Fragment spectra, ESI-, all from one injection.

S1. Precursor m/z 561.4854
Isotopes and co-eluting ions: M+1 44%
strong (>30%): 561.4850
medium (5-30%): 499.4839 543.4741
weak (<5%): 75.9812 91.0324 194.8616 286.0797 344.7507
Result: The ion is C36H65O4-. Confidence 0.95. tR 10.0 min. CE 25.
Possible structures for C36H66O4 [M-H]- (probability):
- CCCCCCCCC1C(CCCCCC)C=CC(CCCCCCCC(=O)O)C1CCCCCCCC(=O)O 11%
- CCCCCCCCC1C(CCCCCCCC(=O)O)C=CC(CCCCCC)C1CCCCCCCC(=O)O 4%
- CCCCCCCC1C(CCCCC)C=CC(CCCCCCCCC(=O)O)C1CCCCCCCCC(=O)O 3%
- other 82%
Peaks:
- 561.4850: precursor
- 543.4741: C36H63O3- loss of H2O
- 499.4839: C35H63O- loss of CH2O3

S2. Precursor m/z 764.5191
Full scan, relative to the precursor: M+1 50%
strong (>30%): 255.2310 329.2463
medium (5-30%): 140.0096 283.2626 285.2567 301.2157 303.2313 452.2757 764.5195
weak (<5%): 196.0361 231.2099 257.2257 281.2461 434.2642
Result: Level 3: PE 16:0_22:5 | C43H76NO8P | [M-H]-. Chain lengths come from the fragments; sn-positions and double-bond positions are open. tR 9.8 min. CE 25.
Peaks:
- 764.5195: precursor
- 452.2757: C21H43NO7P-
- 329.2463: C22H33O2-
- 303.2313: C20H31O2-
- 301.2157: C20H29O2-
- 285.2567: C21H33-
- 283.2626: C18H35O2-
- 255.2310: C16H31O2-
- 196.0361: C5H11NO5P-

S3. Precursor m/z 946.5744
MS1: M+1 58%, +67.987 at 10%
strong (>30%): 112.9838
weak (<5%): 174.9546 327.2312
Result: The ion is C50H86NNaO12P-. Another ion of the same compound would help confirm this. Confidence 0.98. tR 9.8 min. CE 25.
Peaks:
- 112.9838: C2H2NaO4-

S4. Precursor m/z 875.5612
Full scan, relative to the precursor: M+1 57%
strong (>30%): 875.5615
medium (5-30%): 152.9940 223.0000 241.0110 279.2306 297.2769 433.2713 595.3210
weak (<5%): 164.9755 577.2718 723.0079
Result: phosphatidylinositol; PI 18:2_19:0; C46H85O13P; [M-H]-. Chain lengths come from the fragments; sn-positions and double-bond positions are open. tR 9.7 min. CE 25.
Peaks:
- 875.5615: precursor
- 595.3210: C28H52O11P-
- 433.2713: C29H37O3-
- 297.2769: C19H37O2-
- 279.2306: C18H31O2-
- 241.0110: C6H10O8P-
- 223.0000: C6H8O7P-
- 152.9940: C3H6O5P-

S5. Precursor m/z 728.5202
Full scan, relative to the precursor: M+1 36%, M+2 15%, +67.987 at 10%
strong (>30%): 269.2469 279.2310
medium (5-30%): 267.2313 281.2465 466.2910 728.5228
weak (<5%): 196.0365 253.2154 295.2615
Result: [M-H]- of PE 35:2, C40H76NO8P (rule-based lipid annotation). Only the total of carbons and double bonds is known. tR 10.0 min. CE 25.
Peaks:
- 728.5228: precursor
- 466.2910: C22H45NO7P-
- 281.2465: C18H33O2-
- 279.2310: C18H31O2-
- 269.2469: C17H33O2-
- 267.2313: C17H31O2-

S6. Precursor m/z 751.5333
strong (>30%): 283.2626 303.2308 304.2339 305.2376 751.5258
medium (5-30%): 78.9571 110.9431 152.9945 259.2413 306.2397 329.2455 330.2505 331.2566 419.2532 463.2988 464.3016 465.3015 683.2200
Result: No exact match. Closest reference: PE O-38:5 ([M-H]- 750.5443), shifted by +0.9952 (+N -CH). Formula C42H77N2O7P, [M-H]-. The link is tentative. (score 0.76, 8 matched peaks). tR 10.0 min. CE 25.
Peaks:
- 751.5258: precursor
- 329.2455: C22H33O2-
- 303.2308: C20H31O2-

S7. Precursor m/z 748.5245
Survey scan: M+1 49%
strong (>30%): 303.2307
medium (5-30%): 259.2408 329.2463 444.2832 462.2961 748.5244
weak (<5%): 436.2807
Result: The ion is C43H75NO7P-. Class: Glycerophospholipids. Confidence 1.00. tR 10.0 min. CE 25.
Peaks:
- 748.5244: precursor
- 462.2961: C23H45NO6P-
- 329.2463: C22H33O2-
- 303.2307: C20H31O2-
- 259.2408: C19H31-

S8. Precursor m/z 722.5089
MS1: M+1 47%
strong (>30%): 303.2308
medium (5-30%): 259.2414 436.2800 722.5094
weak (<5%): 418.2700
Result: The ion is C41H73NO7P-. Confidence 1.00. tR 10.0 min. CE 25.
Peaks:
- 722.5094: precursor
- 436.2800: C21H43NO6P-
- 418.2700: C21H41NO5P-
- 303.2308: C20H31O2-
- 259.2414: C19H31-

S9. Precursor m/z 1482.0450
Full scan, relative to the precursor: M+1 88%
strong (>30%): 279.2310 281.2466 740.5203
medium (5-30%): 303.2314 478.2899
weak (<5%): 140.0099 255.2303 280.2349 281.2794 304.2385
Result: The ion is C82H151N2O16P2-. Class: Glycerophospholipids. Another ion of the same compound would help confirm this. Confidence 0.98. tR 9.7 min. CE 25.
Peaks:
- 478.2899: C23H45NO7P-
- 303.2314: C20H31O2-
- 281.2466: C18H33O2-
- 279.2310: C18H31O2-

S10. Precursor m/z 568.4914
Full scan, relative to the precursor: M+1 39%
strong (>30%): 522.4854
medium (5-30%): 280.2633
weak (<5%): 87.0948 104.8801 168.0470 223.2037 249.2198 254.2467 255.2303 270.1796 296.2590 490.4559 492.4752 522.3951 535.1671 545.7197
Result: The ion is C34H66NO5-. Confidence 1.00. tR 9.7 min. CE 25.
Peaks:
- 522.4854: C33H64NO3- loss of CH2O2
- 280.2633: C18H34NO-

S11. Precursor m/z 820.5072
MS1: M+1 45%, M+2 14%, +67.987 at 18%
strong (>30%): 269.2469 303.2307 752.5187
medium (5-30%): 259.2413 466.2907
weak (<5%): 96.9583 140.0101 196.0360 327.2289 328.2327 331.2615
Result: Ion formula probably C43H76NNaO10P-. tR 9.9 min. CE 25.
Peaks:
- 752.5187: C42H75NO8P- loss of CHNaO2
- 303.2307: C20H31O2-
- 269.2469: C17H33O2-
- 259.2413: C19H31-

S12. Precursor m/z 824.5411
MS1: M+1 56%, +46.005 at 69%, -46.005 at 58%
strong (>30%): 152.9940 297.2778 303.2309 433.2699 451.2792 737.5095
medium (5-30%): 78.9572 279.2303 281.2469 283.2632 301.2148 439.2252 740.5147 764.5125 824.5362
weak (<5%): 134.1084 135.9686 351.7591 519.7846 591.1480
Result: Level 3: PS 19:0_20:4 | C45H80NO10P | [M-H]-. tR 9.7 min. CE 25.
Peaks:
- 824.5362: precursor
- 451.2792: C22H44O7P-
- 439.2252: C30H31O3-
- 433.2699: C22H42O6P-
- 303.2309: C20H31O2-
- 301.2148: C20H29O2-
- 297.2778: C19H37O2-
- 281.2469: C18H33O2-
- 279.2303: C18H31O2-
- 152.9940: C3H6O5P-

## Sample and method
Mass spectrometer: Thermo Q Exactive Plus Orbitrap
Preparation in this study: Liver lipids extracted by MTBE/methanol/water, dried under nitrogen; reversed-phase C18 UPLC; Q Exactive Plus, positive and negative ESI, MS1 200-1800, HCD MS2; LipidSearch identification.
Method: negative mode, reversed phase C18
Run type: pooled QC
Sample: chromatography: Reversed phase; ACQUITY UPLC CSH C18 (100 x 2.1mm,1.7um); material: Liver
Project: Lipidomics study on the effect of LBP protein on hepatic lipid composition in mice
